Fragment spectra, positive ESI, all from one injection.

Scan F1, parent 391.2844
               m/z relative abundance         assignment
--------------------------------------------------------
           107.084                266           C8H11+
           119.085                309           C9H11+
           121.101                225           C9H13+
           133.101                303          C10H13+
           135.116                257          C10H15+
           145.100                256          C11H13+
           147.116                443          C11H15+
           159.116                593          C12H15+
           161.132                406          C12H17+
           173.132                315          C13H17+
           195.136                225 C12H19O2+ loss of C12H20O2
           337.252                640 C24H33O+ loss of 3 H2O
           355.263               1000 C24H35O2+ loss of 2 H2O
           356.266                237
What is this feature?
Ion C24H39O4+, likely [M+H]+ of C24H38O4; structure open. Likely class: Steroids and steroid derivatives. Eluted at 4.8 min.
Candidates, with the chance of each: CC(CCC(=O)O)C1CCC2C3CC(=O)C4CC(O)CCC4(C)C3CCC12C as [M+H]+ 0.16; 3beta,7beta-Dihydroxychol-5-en-24-oic Acid, CC(CCC(=O)O)C1CCC2C3C(O)C=C4CC(O)CCC4(C)C3CCC12C as [M+H]+ 0.06; Muricholic acid, CC(CCC(=O)O)C1CCC2C3C(O)C(O)C4CC(O)CCC4(C)C3CCC12C as [M+H-H2O]+ 0.04; 12alpha-hydroxy-3-oxo-5beta-cholan-24-oate, CC(CCC(=O)O)C1CCC2C3CCC4CC(=O)CCC4(C)C3CC(O)C12C as [M+H]+ 0.04; not listed 0.70

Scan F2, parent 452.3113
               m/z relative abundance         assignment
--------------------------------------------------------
            95.058                 25
           110.071                402          C5H8N3+
           111.074                 22
           112.086                 44         C5H10N3+
           156.077                297       C6H10N3O2+
           157.077                 22
           406.307                299 C23H40N3O3+ loss of CH2O2
           407.308                 83
           408.316                 57
           450.268                 22
           450.293                 36
           452.312               1000 C24H42N3O5+ precursor
Identity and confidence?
Ion C24H42N3O5+, likely [M+H]+ of C24H41N3O5; structure open. Likely class: Carboxylic acids and derivatives. Eluted at 4.3 min.
Candidates for C24H41N3O5 [M+H]+, with the chance of each: O=C(O)CCCCCCCCCCCCCCCCC(=O)NC(Cc1cnc[nH]1)C(=O)O (in silico) 0.12; O=C(CCCCCCCC1OC1CCCCCCCCO)NC(Cc1cnc[nH]1)C(=O)O (in silico) 0.04; not listed 0.84

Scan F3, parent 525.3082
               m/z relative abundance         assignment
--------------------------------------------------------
            72.080                117          C4H10N+
            86.095                386          C5H12N+
           110.069                117
           120.081               1000          C8H10N+
           129.101                106        C6H13N2O+
           219.148                344       C13H19N2O+
           233.165                966       C14H21N2O+
           234.167                225
           247.144                160      C14H19N2O2+
           261.159                564      C15H21N2O2+
           265.156                172       C17H19N3+•
           371.259                107
           429.262                510
           430.268                158
Best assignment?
Ion C29H41N4O5+, likely [M+H]+ of C29H40N4O5; structure open. Eluted at 4.1 min.

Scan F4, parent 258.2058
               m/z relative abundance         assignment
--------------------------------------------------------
            81.069                 51 C6H9+ loss of C8H19NO3
            95.086                 94 C7H11+ loss of C7H17NO3
           202.024                 40
           222.184                376 C14H24NO+ loss of 2 H2O
           223.186                 60
           229.049                122
           240.196               1000 C14H26NO2+ loss of H2O
           241.200                123
           258.206                413 C14H28NO3+ precursor
Best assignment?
Ion C14H28NO3+, likely [M+H]+ of C14H27NO3; structure open. Eluted at 3.0 min.
Candidates for C14H27NO3 [M+H]+, with the chance of each: CC1NC(CCCCCCCC(=O)O)CCC1O 0.21; not listed 0.79

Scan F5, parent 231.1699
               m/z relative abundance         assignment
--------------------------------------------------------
            70.065                120 C4H8N+ loss of C7H15NO3
            72.081               1000 C4H10N+ loss of C7H13NO3
            86.096                342 C5H12N+ loss of C6H11NO3
           116.069                225
           129.067                 62
           131.049                115
           132.103                 98
           147.044                 72
           159.042                 82
           175.038                272
           211.074                 58
           213.055                177
           214.061                133
           229.084                173
What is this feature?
Ion C11H23N2O3+, likely [M+H]+ of C11H22N2O3; structure open. Likely class: Carboxylic acids and derivatives. Eluted at 1.1 min.
Candidates for C11H22N2O3 [M+H]+, with the chance of each: Valylleucine, CC(C)CC(NC(=O)C(N)C(C)C)C(=O)O 0.08; ValylIsoleucine, CCC(C)C(NC(=O)C(N)C(C)C)C(=O)O 0.04; not listed 0.88

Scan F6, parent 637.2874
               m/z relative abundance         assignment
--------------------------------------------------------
           164.070                174        C9H10NO2+
           166.086                279        C9H12NO2+
           287.139                109      C16H19N2O3+
           311.140                604      C18H19N2O3+
           312.144                205
           313.154                186      C18H21N2O3+
           337.118                260      C19H17N2O4+
           338.124                138     C19H18N2O4+•
           339.134                218      C19H19N2O4+
           452.218               1000
           453.221                324
           478.198                281
           479.202                137
           619.277                224 C33H39N4O8+ loss of H2O
Which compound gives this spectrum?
Ion C33H41N4O9+, likely [M+H]+ of C33H40N4O9; structure open. Eluted at 3.5 min.
Candidates for C33H40N4O9 [M+H]+, with the chance of each: CC1=C(CCC(=O)O)C(=Cc2[nH]c(CC3NC(=O)C(C(O)CO)=C3C)c(C)c2CCC(=O)O)N=C1C=C1NC(=O)C(C)=C1CCO (in silico) 0.06; Cc1c(C=O)[nH]c(Cc2[nH]c3c(c2C)C(=O)C(C(=O)O)C3c2[nH]c(CC3NC(=O)C(CO)C3C)c(C)c2CCC(=O)O)c1CCO (in silico) 0.04; not listed 0.90

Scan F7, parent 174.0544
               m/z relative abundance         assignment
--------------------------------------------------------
            91.054                 85 C7H7+ loss of C3HNO2
           104.049                 75 C7H6N+ loss of C3H2O2
           117.057                 68
           118.065                 76 C8H8N+ loss of C2O2
           128.049               1000 C9H6N+ loss of CH2O2
           129.052                 83
           132.043                235 C8H6NO+ loss of C2H2O
           133.051                 48
           146.059                522 C9H8NO+ loss of CO
           147.063                 42
Identity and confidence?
Ion formula C10H8NO2+; adduct and structure open. Likely class: Indoles and derivatives. Eluted at 2.5 min.

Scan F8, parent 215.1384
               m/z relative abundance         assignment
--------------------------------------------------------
            70.064                267 C4H8N+ loss of C6H11NO3
            84.080                 88 C5H10N+ loss of C5H9NO3
           100.074                 46
           110.069                 49
           113.034                102 C4H5N2O2+ loss of C6H14O
           114.054                 76 C5H8NO2+ loss of C5H11NO
           116.070                377 C5H10NO2+ loss of C5H9NO
           144.079                 75
           149.070                 45 C8H9N2O+ loss of C2H10O2
           154.067                 52
           169.073                 89
           171.091                 43
           198.112               1000 C10H16NO3+ loss of NH3
           199.114                 62
What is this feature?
Ion C10H19N2O3+, likely [M+H]+ of C10H18N2O3; structure open. Likely class: Carboxylic acids and derivatives. Eluted at 0.4 min.

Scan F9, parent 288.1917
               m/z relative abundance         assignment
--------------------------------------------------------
            72.081                365          C4H10N+
            86.096                118          C5H12N+
           129.102               1000 C6H13N2O+ loss of C7H13NO3
           130.105                 50
           132.101                 73 C6H14NO2+ loss of C7H12N2O2
Annotation?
Ion C13H26N3O4+, likely [M+H]+ of C13H25N3O4; structure open. Likely class: Carboxylic acids and derivatives. Eluted at 2.3 min.
Candidates for C13H25N3O4 [M+H]+, with the chance of each: Gly-Val-Leu, CC(C)CC(NC(=O)C(NC(=O)CN)C(C)C)C(=O)O 0.32; Gly-Val-Ile, CCC(C)C(NC(=O)C(NC(=O)CN)C(C)C)C(=O)O 0.07; not listed 0.61

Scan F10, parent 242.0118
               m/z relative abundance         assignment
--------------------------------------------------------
            84.078                 46
            86.096                171
           116.047                 74
           129.953                 44
           131.050                 73
           133.052                125         C8H7NO+•
           144.043                189 C9H6NO+ loss of H2O4S
           145.048                 51
           161.047                497        C9H7NO2+•
           162.053               1000 C9H8NO2+ loss of SO3
           163.059                 61
           189.057                 59
           224.988                 50
Annotation?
Ion C9H8NO5S+, likely [M+H]+ of C9H7NO5S; structure open. Eluted at 1.7 min.
Candidates for C9H7NO5S [M+H]+, with the chance of each: (2-oxo-1H-quinolin-8-yl) hydrogen sulfate, O=c1ccc2cccc(OS(=O)(=O)O)c2[nH]1 0.24; (8-hydroxyquinolin-5-yl) hydrogen sulfate, O=S(=O)(O)Oc1ccc(O)c2ncccc12 0.10; 2,8-Quinolinediol 2-sulfate, O=S(=O)(O)Oc1ccc2cccc(O)c2n1 0.03; not listed 0.63

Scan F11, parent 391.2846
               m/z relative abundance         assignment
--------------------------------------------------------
           105.070                213            C8H9+
           133.101                335          C10H13+
           135.116                205          C10H15+
           145.101                220          C11H13+
           147.116                231          C11H15+
           159.116                818          C12H15+
           161.132                234          C12H17+
           173.132                190          C13H17+
           199.148                226 C15H19+ loss of C9H20O4
           213.163                192 C16H21+ loss of C8H18O4
           337.253                229 C24H33O+ loss of 3 H2O
           355.263               1000 C24H35O2+ loss of 2 H2O
           356.267                274
           373.274                165 C24H37O3+ loss of H2O
Identity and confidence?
Ion formula C24H39O4+; adduct and structure open. Likely class: Steroids and steroid derivatives. Eluted at 4.9 min.

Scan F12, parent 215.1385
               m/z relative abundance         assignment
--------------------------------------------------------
            70.065                523 C4H8N+ loss of C6H11NO3
            72.081                388 C4H10N+ loss of C6H9NO3
            84.079                159
           100.075                109 C5H10NO+ loss of C5H9NO2
           114.051                103
           116.070                870 C5H10NO2+ loss of C5H9NO
           125.069                115
           141.064                 85
           149.072                 74
           168.113                126
           170.080                122 C8H12NO3+ loss of C2H7N
           198.073                201
           198.112               1000 C10H16NO3+ loss of NH3
           199.115                149
Which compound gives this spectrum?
Ion C10H19N2O3+, likely [M+H]+ of C10H18N2O3; structure open. Likely class: Carboxylic acids and derivatives. Eluted at 0.4 min.
Candidates for C10H18N2O3 [M+H]+, with the chance of each: 1-(5-aminopentanoyl)pyrrolidine-2-carboxylic acid, NCCCCC(=O)N1CCCC1C(=O)O (in silico) 0.19; not listed 0.81

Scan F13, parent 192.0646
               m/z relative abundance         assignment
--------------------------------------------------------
            91.055                 85 C7H7+ loss of C3H3NO3
           107.048                 64
           118.064                 97
           128.049                945 C9H6N+ loss of CH2O2 + H2O
           132.044                122 C8H6NO+ loss of C2H4O2
           135.043                 62
           146.059               1000 C9H8NO+ loss of CH2O2
           147.062                 69
What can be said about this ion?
[M+H]+ of (2-oxo-2,3-dihydro-1H-indol-3-yl)acetic acid (C10H9NO3); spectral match. O=C(O)CC1C(=O)Nc2ccccc21 Alternative with the same formula: 2-oxo-1,2,3,4-tetrahydroquinoline-4-carboxylic acid (O=C1CC(C(=O)O)c2ccccc2N1). (Organoheterocyclic compounds > Indoles and derivatives). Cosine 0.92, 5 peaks. Eluted at 2.4 min.

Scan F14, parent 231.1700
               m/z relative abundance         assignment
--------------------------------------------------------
            70.065                234 C4H8N+ loss of C7H15NO3
            72.081               1000 C4H10N+ loss of C7H13NO3
            86.096                970 C5H12N+ loss of C6H11NO3
           116.070                401 C5H10NO2+ loss of C6H13NO
           131.049                165
           132.101                 90 C6H14NO2+ loss of C5H9NO
           158.071                113
           159.042                153
           175.038                311
           185.060                111
           187.037                 95
           213.053                228
           214.059                136
           229.083                221
Which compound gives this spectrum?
Ion C11H23N2O3+, likely [M+H]+ of C11H22N2O3; structure open. Likely class: Carboxylic acids and derivatives. Eluted at 0.9 min.
Candidates for C11H22N2O3 [M+H]+, with the chance of each: Valylleucine, CC(C)CC(NC(=O)C(N)C(C)C)C(=O)O 0.08; Leucylvaline, CC(C)CC(N)C(=O)NC(C(=O)O)C(C)C 0.05; not listed 0.87

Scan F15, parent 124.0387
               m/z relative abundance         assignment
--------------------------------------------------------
            78.033                538 C5H4N+ loss of CH2O2
            79.039                 71
            80.049                674 C5H6N+ loss of CO2
            81.053                 48
            96.044                151 C5H6NO+ loss of CO
           106.027                 61 C6H4NO+ loss of H2O
           111.031                 46
           122.021                 38
           124.039               1000 C6H6NO2+ precursor
Which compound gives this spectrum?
C6H5NO2, seen as [M+H]+. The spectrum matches nicotinic acid, C(=O)(O)c1cccnc1 (MSI level 2). Compound class: Organoheterocyclic compounds / Pyridines and derivatives. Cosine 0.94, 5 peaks. Eluted at 0.3 min.

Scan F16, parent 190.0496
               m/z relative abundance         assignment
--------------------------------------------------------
            89.039                210
            92.048                208
           106.064                 66 C7H8N+ loss of C3O3
           107.048                134 C7H7O+ loss of C3HNO2
           116.049                897 C8H6N+ loss of C2H2O3
           117.054                 48
           134.059                350 C8H8NO+ loss of C2O2
           144.045                953 C9H6NO+ loss of CH2O2
           145.048                124
           148.039                241
           162.054               1000 C9H8NO2+ loss of CO
           163.058                 69
What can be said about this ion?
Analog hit: 3-Cyano-7-hydroxycoumarin | N#Cc1cc2ccc(O)cc2oc1=O | [M+H]+ | delta +2.0157 | +H2. That gives C10H7NO3 ([M+H]+). Reads as two more hydrogens (a reduced form). The scaffold is a hypothesis. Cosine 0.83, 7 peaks. Eluted at 1.6 min.

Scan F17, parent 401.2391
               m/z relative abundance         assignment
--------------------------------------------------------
            70.066                119           C4H8N+
            86.095                 83
           100.075                 85         C5H10NO+
           110.068                243
           127.087                 91
           136.074                111         C6H8N4+•
           145.096                 79
           155.083                 70
           156.078                133
           181.093                 70       C4H13N4O4+
           187.107                 90       C8H15N2O3+
           229.154               1000 C11H21N2O3+ loss of C7H12N2O3
           230.154                 82 C15H20NO+ loss of C3H13N3O5
           354.201                170 C17H28N3O5+ loss of CH5NO
Best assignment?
Ion C18H33N4O6+, likely [M+H]+ of C18H32N4O6; structure open. Eluted at 2.1 min.
Candidates for C18H32N4O6 [M+H]+, with the chance of each: CCC(C)C(NC(=O)C1CCCN1C(=O)C(C)NC(=O)C(N)C(C)O)C(=O)O (in silico) 0.07; CCC(C)C(NC(=O)C1CCCN1C(=O)C(NC(=O)C(C)N)C(C)O)C(=O)O (in silico) 0.06; not listed 0.87

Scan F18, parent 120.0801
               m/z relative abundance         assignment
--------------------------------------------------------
            77.038                371 C6H5+ loss of C2H5N
            78.042                 53
            91.054                470 C7H7+ loss of CH3N
            92.055                 65
            95.049                136
           102.045                 68
           103.054               1000 C8H7+ loss of NH3
           104.053                 87
           105.042                119
           117.057                 53
           118.066                 74
           120.080                187 C8H10N+ precursor
What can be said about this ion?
Ion formula C8H10N+; adduct and structure open. Eluted at 0.5 min.

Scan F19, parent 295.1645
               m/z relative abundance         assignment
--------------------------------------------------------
            91.053                109            C7H7+
           119.049                167 C8H7O+ loss of C7H16N2O3
           136.075               1000 C8H10NO+ loss of C7H13NO3
           137.080                 84
           175.040                 56
           206.119                 51
Best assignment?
[M+H]+ of C15H22N2O4: H-Tyr-Leu-OH, CC(C)CC(NC(=O)C(N)Cc1ccc(O)cc1)C(=O)O, or an isomer much like it. Likely class: Carboxylic acids and derivatives. Eluted at 2.0 min.
Candidates for C15H22N2O4 [M+H]+, with the chance of each: H-Tyr-Leu-OH, CC(C)CC(NC(=O)C(N)Cc1ccc(O)cc1)C(=O)O 0.40; H-Tyr-Ile-OH, CCC(C)C(NC(=O)C(N)Cc1ccc(O)cc1)C(=O)O 0.09; not listed 0.51

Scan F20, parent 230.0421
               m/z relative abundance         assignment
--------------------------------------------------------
            91.054                135 C7H7+ loss of C3H2NNaO4
           103.055                158 C8H7+ loss of C2H2NNaO4
           121.062                 97
           131.049                184 C9H7O+ loss of CH2NNaO3
           149.059               1000 C9H9O2+ loss of CNNaO2
           155.082                 76
           158.071                 72
           159.053                 91
           170.069                 70
           175.039                213 C10H7O3+ loss of H2NNaO
           186.066                 85
           202.093                 63
           213.057                193
           214.061                198
Annotation?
Ion formula C10H9NNaO4+; adduct and structure open. This ion alone may not settle the call. Eluted at 1.6 min.

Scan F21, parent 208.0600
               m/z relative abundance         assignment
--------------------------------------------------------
           116.049                195 C8H6N+ loss of C2H4O4
           134.059                144 C8H8NO+ loss of C2H2O3
           144.044                367 C9H6NO+ loss of CH2O2 + H2O
           148.039                 78 C8H6NO2+ loss of C2H4O2
           162.055               1000 C9H8NO2+ loss of CH2O2
           163.057                 80
Which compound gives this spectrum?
Ion formula C10H10NO4+; adduct and structure open. Likely class: Indoles and derivatives. Eluted at 1.6 min.

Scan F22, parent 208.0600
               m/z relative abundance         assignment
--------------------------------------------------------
           116.049                181 C8H6N+ loss of C2H4O4
           134.059                128 C8H8NO+ loss of C2H2O3
           144.044                466 C9H6NO+ loss of CH2O2 + H2O
           148.038                 54
           162.055               1000 C9H8NO2+ loss of CH2O2
           163.059                141
Annotation?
Ion C10H10NO4+, likely [M+H]+ of C10H9NO4; structure open. Likely class: Indoles and derivatives. Eluted at 1.5 min.
Candidates for C10H9NO4 [M+H]+, with the chance of each: 2-(7-hydroxy-2-oxo-1,3-dihydroindol-3-yl)acetic acid, O=C(O)CC1C(=O)Nc2c(O)cccc21 0.14; 2-(6-hydroxy-2-oxo-1,3-dihydroindol-3-yl)acetic acid, O=C(O)CC1C(=O)Nc2cc(O)ccc21 0.05; 2-(5-hydroxy-2-oxo-1,3-dihydroindol-3-yl)acetic acid, O=C(O)CC1C(=O)Nc2ccc(O)cc21 (in silico) 0.03; not listed 0.78

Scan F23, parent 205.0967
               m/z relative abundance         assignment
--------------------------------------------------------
            91.053                 72 C7H7+ loss of C4H6N2O2
           115.053                181 C9H7+ loss of C2H6N2O2
           117.059                103
           118.064               1000 C8H8N+ (piece *c1c[nH]c2ccccc12)
           130.065                153 C9H8N+ indolylmethyl (quinolinium)
           132.080                268 C9H10N+ (piece *Cc1c[nH]c2ccccc12)
           142.065                207 C10H8N+ loss of CH5NO2
           143.072                414         C10H9N+•
           144.080                371 C10H10N+ loss of CH3NO2
           146.059                899 C9H8NO+ loss of C2H5NO
           147.062                 62
           159.090                151 C10H11N2+ tryptophan immonium
           170.060                141 C11H8NO+ loss of H2O + NH3
           188.070                138 C11H10NO2+ loss of NH3
Best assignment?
Putatively Tryptophan (C11H12N2O2, [M+H]+): [nH]1cc(CC(N)C(=O)O)c2ccccc12. Class: Organoheterocyclic compounds / Indoles and derivatives. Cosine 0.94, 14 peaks. Eluted at 0.9 min.

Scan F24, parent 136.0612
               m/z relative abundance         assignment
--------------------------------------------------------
            92.024                174 C4H2N3+ loss of CH4N2
            94.039                 44 C4H4N3+ loss of CH2N2
           109.051                 57 C4H5N4+ loss of HCN
           119.035               1000 C5H3N4+ loss of NH3
           120.037                 64
           136.061                474 C5H6N5+ precursor
What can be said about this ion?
C5H5N5, seen as [M+H]+. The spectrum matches Adenine, Nc1nc[nH]c2ncnc1-2 (MSI level 2). Class: Imidazopyrimidines. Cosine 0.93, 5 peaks. Eluted at 0.3 min.

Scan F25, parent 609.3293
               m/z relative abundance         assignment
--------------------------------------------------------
           331.167                 84        C23H23O2+
           343.168                109        C24H23O2+
           344.173                143       C22H22N3O+
           359.160                713      C19H23N2O5+
           360.163                273
           394.214                 69
           466.234               1000
           467.239                550 C28H35O6+ loss of C5H10N4O
           468.247                347 C26H34N3O5+ loss of C7H11NO2
           469.252                 87
           484.248                 92 C31H34NO4+ loss of C2H11N3O3
           485.251                117 C28H37O7+ loss of C5H8N4
           591.318                296 C33H43N4O6+ loss of H2O
           592.319                 97
What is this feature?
Ion C33H45N4O7+, likely [M+H]+ of C33H44N4O7; structure open. Likely class: Tetrapyrroles and derivatives. Eluted at 3.9 min.

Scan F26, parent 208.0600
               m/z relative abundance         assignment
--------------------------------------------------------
           116.048                175 C8H6N+ loss of C2H4O4
           134.060                162 C8H8NO+ loss of C2H2O3
           144.044                348 C9H6NO+ loss of CH2O2 + H2O
           162.054               1000 C9H8NO2+ loss of CH2O2
           163.058                 55
What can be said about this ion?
Ion formula C10H10NO4+; adduct and structure open. Likely class: Indoles and derivatives. Eluted at 1.5 min.

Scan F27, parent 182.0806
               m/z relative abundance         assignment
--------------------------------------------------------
            84.081                 59
            91.054               1000 C7H7+ benzyl/tropylium
            92.057                 85
            95.049                339 C6H7O+ (piece *c1ccc(O)cc1)
           107.049                196 C7H7O+ hydroxybenzyl
           109.063                 65
           118.064                106 C8H8N+ loss of CH2O2 + H2O
           119.048                472 C8H7O+ loss of CH5NO2
           123.043                455 C7H7O2+ loss of C2H5NO
           136.075                540 C8H10NO+ tyrosine immonium
           137.046                 68
           137.076                 60
           147.044                 70 C9H7O2+ loss of H2O + NH3
           148.037                 66
Annotation?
Neutral formula C9H11NO3 ([M+H]+); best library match Tyrosine, SMILES NC(Cc1ccc(O)cc1)C(=O)O. Compound class: Carboxylic acids and derivatives. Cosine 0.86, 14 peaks. Eluted at 0.3 min.

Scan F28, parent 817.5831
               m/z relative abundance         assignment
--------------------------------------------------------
           159.117                 66
           229.179                 79        C13H25O3+
           319.242                 41          C24H31+
           337.253                148
           338.257                 44
           343.263                 81        C23H35O2+
           355.263               1000        C24H35O2+
           356.265                316
           357.271                 56
           373.274                656        C24H37O3+
           374.276                210
           391.284                 82        C24H39O4+
Which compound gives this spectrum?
Ion formula C48H81O10+; adduct and structure open. Likely class: Steroids and steroid derivatives. Eluted at 4.8 min.
Candidates for C24H40O5 [2M+H]+, with the chance of each: cholic acid, CC(CCC(=O)O)C1CCC2C3C(O)CC4CC(O)CCC4(C)C3CC(O)C12C 0.30; not listed 0.70

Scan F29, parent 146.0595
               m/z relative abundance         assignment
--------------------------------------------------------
            77.038                 50 C6H5+ loss of C3H3NO
            91.054                141 C7H7+ loss of C2HNO
           117.057                 81
           118.064                 43 C8H8N+ loss of CO
           128.049               1000 C9H6N+ loss of H2O
           129.049                161
           146.059                174 C9H8NO+ precursor
What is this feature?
Ion formula C9H8NO+; adduct and structure open. Likely class: Isoquinolines and derivatives. May be an in-source fragment. Eluted at 2.5 min.

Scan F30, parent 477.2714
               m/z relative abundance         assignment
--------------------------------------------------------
            86.096                125          C5H12N+
           116.070                384        C5H10NO2+
           120.080                487          C8H10N+
           121.084                 72
           136.075                 80         C8H10NO+
           143.118                 58        C7H15N2O+
           187.144               1000       C9H19N2O2+
           188.147                 85
           215.138                263      C10H19N2O3+
           216.139                 50
           263.139                289      C14H19N2O3+
           264.143                 50
           475.324                 41
Which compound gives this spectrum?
Ion C24H37N4O6+, likely [M+H]+ of C24H36N4O6; structure open. Likely class: Polypeptides. Eluted at 3.4 min.
Candidates for C24H36N4O6 [M+H]+, with the chance of each: CCC(C)C(NC(=O)C(N)C(C)O)C(=O)NC(Cc1ccccc1)C(=O)N1CCCC1C(=O)O (in silico) 0.13; CC(C)CC(NC(=O)C(N)C(C)O)C(=O)NC(Cc1ccccc1)C(=O)N1CCCC1C(=O)O (in silico) 0.08; not listed 0.79

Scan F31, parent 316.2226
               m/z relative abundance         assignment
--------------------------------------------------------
            86.096                866          C5H12N+
           120.081                 72 C8H10N+ loss of C7H20N2O4
           129.101                 61 C6H13N2O+ loss of C9H17NO3
           132.102                181 C6H14NO2+ loss of C9H16N2O2
           136.078                 45
           157.133               1000 C8H17N2O+ loss of C7H13NO3
           158.136                 83
           185.126                 77
           199.181                 51
           203.135                 43
           245.184                 69 C12H25N2O3+ loss of C3H5NO
Which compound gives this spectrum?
Ion C15H30N3O4+, likely [M+H]+ of C15H29N3O4; structure open. Eluted at 3.0 min.
Candidates for C15H29N3O4 [M+H]+, with the chance of each: Ala-Ile-Ile, CCC(C)C(NC(=O)C(NC(=O)C(C)N)C(C)CC)C(=O)O 0.08; Ala-Ile-Leu, CCC(C)C(NC(=O)C(C)N)C(=O)NC(CC(C)C)C(=O)O 0.06; Ala-Leu-Ile, CCC(C)C(NC(=O)C(CC(C)C)NC(=O)C(C)N)C(=O)O 0.05; Ala-Leu-Leu, CC(C)CC(NC(=O)C(CC(C)C)NC(=O)C(C)N)C(=O)O 0.03; not listed 0.78

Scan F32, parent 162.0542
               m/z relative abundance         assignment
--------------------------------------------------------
            89.038                354 C7H5+ loss of C2H3NO2
           107.048                105 C7H7O+ loss of C2HNO
           116.048               1000 C8H6N+ loss of CH2O2
           117.054                 99
           133.052                 43
           134.060                195 C8H8NO+ loss of CO
           144.044                590 C9H6NO+ loss of H2O
           145.047                 68
           162.055                288 C9H8NO2+ precursor
What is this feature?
Ion formula C9H8NO2+; adduct and structure open. Likely class: Quinolines and derivatives. Eluted at 1.6 min.

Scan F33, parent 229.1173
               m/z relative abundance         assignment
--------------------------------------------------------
            70.065                106 C4H8N+ loss of C6H9NO4
            84.080                105 C5H10N+ loss of C5H7NO4
            86.097                121 C5H12N+ loss of C5H5NO4
           110.072                132
           116.069                103
           119.048                 98 C8H7O+ loss of C2H10N2O3
           133.033                152
           155.082                102
           175.038                430
           184.096               1000 C9H14NO3+ loss of CH3NO
           200.044                161
           212.090                138 C10H14NO4+ loss of NH3
           213.055                286
           214.063                196
Annotation?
Ion C10H17N2O4+, likely [M+H]+ of C10H16N2O4; structure open. Likely class: Carboxylic acids and derivatives. Eluted at 0.7 min.
Candidates for C10H16N2O4 [M+H]+, with the chance of each: NC(=O)CCCC(=O)N1CCCC1C(=O)O (in silico) 0.22; CC(CC(N)=O)C(=O)N1CCCC1C(=O)O 0.04; not listed 0.74

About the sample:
Species: Mus musculus
Instrument: maXis
Method: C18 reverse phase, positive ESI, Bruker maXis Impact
Time: day 10
Sex: female
Treatment: Salmonella infection
Extract: 50% methanol
Health: healthy
Material: feces
Data set: SEED - Mouse Fecal Samples
